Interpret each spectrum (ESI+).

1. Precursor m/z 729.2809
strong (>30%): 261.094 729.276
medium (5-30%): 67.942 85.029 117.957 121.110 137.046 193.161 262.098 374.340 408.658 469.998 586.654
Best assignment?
No annotation. Observed at 27 s.

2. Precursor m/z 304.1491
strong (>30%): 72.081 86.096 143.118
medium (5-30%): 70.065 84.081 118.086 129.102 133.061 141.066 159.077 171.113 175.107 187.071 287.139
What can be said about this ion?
C12H22N3O6+; most likely C12H21N3O6 as [M+H]+. No structure assigned. Observed at 28 s.
Candidates for C12H21N3O6 [M+H]+, with the chance of each: Gly-Ile-Asp, CCC(C)C(NC(=O)CN)C(=O)NC(CC(=O)O)C(=O)O (0.10); Gly-Leu-Asp, CC(C)CC(NC(=O)CN)C(=O)NC(CC(=O)O)C(=O)O (0.06); none of these (0.84)
Peak assignments: m/z 187.071 C7H11N2O4+; m/z 175.107 C7H15N2O3+; m/z 171.113 C8H15N2O2+; m/z 159.077 C6H11N2O3+; m/z 143.118 C7H15N2O+; m/z 141.066 C6H9N2O2+; m/z 133.061 C4H9N2O3+; m/z 129.102 C6H13N2O+; m/z 118.086 C5H12NO2+; m/z 86.096 C5H12N+; m/z 84.081 C5H10N+; m/z 72.081 C4H10N+; m/z 70.065 C4H8N+

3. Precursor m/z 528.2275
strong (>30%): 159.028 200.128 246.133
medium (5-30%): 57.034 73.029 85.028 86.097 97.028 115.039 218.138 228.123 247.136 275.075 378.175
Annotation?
Ion formula C21H38NO14+; adduct and structure open. Observed at 29 s.
Peak assignments: m/z 378.175 C16H28NO9+; m/z 275.075 C11H15O8+; m/z 246.133 C11H20NO5+; m/z 228.123 C11H18NO4+; m/z 218.138 C10H20NO4+; m/z 200.128 C10H18NO3+; m/z 159.028 C6H7O5+; m/z 115.039 C5H7O3+; m/z 97.028 C5H5O2+; m/z 86.097 C5H12N+; m/z 85.028 C4H5O2+; m/z 73.029 C3H5O2+; m/z 57.034 C3H5O+

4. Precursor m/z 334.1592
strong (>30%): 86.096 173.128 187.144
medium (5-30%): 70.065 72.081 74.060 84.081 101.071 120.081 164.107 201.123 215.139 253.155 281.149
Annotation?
C13H24N3O7+; most likely C13H23N3O7 as [M+H]+. No structure assigned. Observed at 30 s.
Peak assignments: m/z 215.139 C10H19N2O3+; m/z 201.123 C9H17N2O3+; m/z 187.144 C9H19N2O2+; m/z 173.128 C8H17N2O2+; m/z 164.107 C10H14NO+; m/z 120.081 C8H10N+; m/z 101.071 C4H9N2O+; m/z 86.096 C5H12N+; m/z 84.081 C5H10N+; m/z 74.060 C3H8NO+; m/z 72.081 C4H10N+; m/z 70.065 C4H8N+

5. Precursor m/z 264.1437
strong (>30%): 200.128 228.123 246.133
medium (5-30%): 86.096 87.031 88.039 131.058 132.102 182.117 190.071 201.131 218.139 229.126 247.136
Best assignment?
Level 3: related to the [M+H]+ ion of a known compound, CC(C)CC(NC(C=O)C(O)C(O)C(O)CO)C(=O)O, with -CH2O (-30.0106 Da). 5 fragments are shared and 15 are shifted. Formula C11H21NO6, [M+H]+. The scaffold is a hypothesis. Observed at 30 s.
Peak assignments: m/z 246.133 C11H20NO5+ loss of H2O; m/z 228.123 C11H18NO4+ loss of 2 H2O; m/z 218.139 C10H20NO4+ loss of CH2O2; m/z 200.128 C10H18NO3+ loss of CH2O2 + H2O; m/z 190.071 C7H12NO5+ loss of C4H10O; m/z 182.117 C10H16NO2+ loss of CH6O4; m/z 132.102 C6H14NO2+; m/z 88.039 C3H6NO2+; m/z 86.096 C5H12N+

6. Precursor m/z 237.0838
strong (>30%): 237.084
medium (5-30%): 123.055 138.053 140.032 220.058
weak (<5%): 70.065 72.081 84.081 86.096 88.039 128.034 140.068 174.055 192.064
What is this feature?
C9H14N2NaO4+; most likely C9H14N2O4 as [M+Na]+. No structure assigned. Likely class: Carboxylic acids and derivatives. Observed at 31 s.
Candidates for C9H14N2O4 [M+Na]+, with the chance of each: NC(=O)CCC(=O)N1CCCC1C(=O)O (in silico) (0.09); 1-(2-acetamidoacetyl)pyrrolidine-2-carboxylic acid, CC(=O)NCC(=O)N1CCCC1C(=O)O (0.06); none of these (0.85)
Peak assignments: m/z 237.084 precursor; m/z 220.058 C9H11NNaO4+ loss of NH3; m/z 192.064 C8H11NNaO3+ loss of CH3NO; m/z 140.068 C5H11NNaO2+ loss of C4H3NO2; m/z 140.032 C4H7NNaO3+ loss of C5H7NO; m/z 138.053 C5H9NNaO2+ loss of C4H5NO2; m/z 128.034 C5H6NO3+; m/z 123.055 C6H7N2O+; m/z 88.039 C3H6NO2+; m/z 86.096 C5H12N+; m/z 84.081 C5H10N+; m/z 72.081 C4H10N+; m/z 70.065 C4H8N+

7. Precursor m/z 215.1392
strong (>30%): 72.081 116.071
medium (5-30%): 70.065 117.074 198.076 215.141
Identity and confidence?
[M+H]+, C10H18N2O3, CC(C)C(N)C(=O)N1CCCC1C(=O)O, Valylproline [level 2]. Compound class: Carboxylic acids and derivatives. May be an in-source fragment of scan 4. Observed at 34 s.
Peak assignments: m/z 215.141 precursor; m/z 116.071 C5H10NO2+ loss of C5H9NO; m/z 72.081 C4H10N+ valine immonium; m/z 70.065 C4H8N+ pyrrolinium (proline/pyrrolidine immonium)

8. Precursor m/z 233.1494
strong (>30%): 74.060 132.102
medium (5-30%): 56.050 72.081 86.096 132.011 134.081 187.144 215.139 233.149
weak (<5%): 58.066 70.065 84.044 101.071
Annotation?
Ion formula C10H21N2O4+; adduct and structure open. Likely class: Carboxylic acids and derivatives. Observed at 34 s.
Peak assignments: m/z 233.149 precursor; m/z 215.139 C10H19N2O3+ loss of H2O; m/z 187.144 C9H19N2O2+ loss of CH2O2; m/z 134.081 C5H12NO3+ loss of C5H9NO; m/z 132.102 C6H14NO2+; m/z 101.071 C4H9N2O+; m/z 86.096 C5H12N+; m/z 74.060 C3H8NO+; m/z 72.081 C4H10N+; m/z 70.065 C4H8N+; m/z 56.050 C3H6N+

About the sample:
Species: Mus musculus
Acquired on: Q Exactive
Study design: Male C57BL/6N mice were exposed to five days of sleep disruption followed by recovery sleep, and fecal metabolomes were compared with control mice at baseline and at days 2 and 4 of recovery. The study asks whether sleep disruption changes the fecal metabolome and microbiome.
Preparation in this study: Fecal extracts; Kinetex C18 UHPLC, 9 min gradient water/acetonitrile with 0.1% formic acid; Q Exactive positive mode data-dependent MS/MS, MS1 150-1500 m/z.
This injection: method: C18 UHPLC, Q Exactive, positive mode; strain: C57BL/6N; material: feces
Dataset: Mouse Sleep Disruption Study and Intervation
